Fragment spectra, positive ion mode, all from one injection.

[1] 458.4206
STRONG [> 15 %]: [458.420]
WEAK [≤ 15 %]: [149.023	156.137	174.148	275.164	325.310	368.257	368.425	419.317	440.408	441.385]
Best ion formula, uncertain: C27H56NO4+. Observed at 4.9 min.
Peak assignments: 174.148: C9H20NO2+ | 325.310: C21H41O2+ loss of C6H15NO2 | 368.425: C25H54N+ loss of C2H2O4 | 440.408: C27H54NO3+ loss of H2O | 458.420: C27H56NO4+ precursor

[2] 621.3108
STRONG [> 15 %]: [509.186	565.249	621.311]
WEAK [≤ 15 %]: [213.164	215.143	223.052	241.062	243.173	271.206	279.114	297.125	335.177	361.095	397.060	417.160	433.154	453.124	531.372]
Ion C33H51O7P2+, likely [M+H]+ of C33H50O7P2; structure open. Likely class: Benzene and substituted derivatives. Observed at 4.6 min.
Structure candidates for C33H50O7P2 [M+H]+, most likely first: CC(C)(C)c1ccc(OP2OCC3(CO2)COP(=O)(Oc2ccc(C(C)(C)C)cc2C(C)(C)C)OC3)c(C(C)(C)C)c1, p=0.30 | CC(C)(C)c1ccc(OP2(=O)OCC3(CO2)COP(=O)(c2ccc(C(C)(C)C)cc2C(C)(C)C)OC3)c(C(C)(C)C)c1 (in silico), p=0.04 | not listed, p=0.66
Peak assignments: 215.143: C15H19O+ | 223.052: C11H12O3P+ | 271.206: C19H27O+ | 279.114: C15H20O3P+ | 397.060: C17H19O7P2+ | 417.160: C19H31O6P2+ | 433.154: C19H31O7P2+ loss of C14H20 | 453.124: C21H27O7P2+ loss of C12H24 | 509.186: C25H35O7P2+ loss of C8H16 | 565.249: C29H43O7P2+ loss of C4H8 | 621.311: C33H51O7P2+ precursor

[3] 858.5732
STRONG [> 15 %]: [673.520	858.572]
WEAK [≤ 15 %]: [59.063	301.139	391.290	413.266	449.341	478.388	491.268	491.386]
Unknown. Observed at 5.0 min.

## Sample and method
Sample origin: Mus musculus
Sample metadata: genotype: Abca1/Abcg1 double knockout, cone specific; material: retinal tissue; time: 1 year old
Title: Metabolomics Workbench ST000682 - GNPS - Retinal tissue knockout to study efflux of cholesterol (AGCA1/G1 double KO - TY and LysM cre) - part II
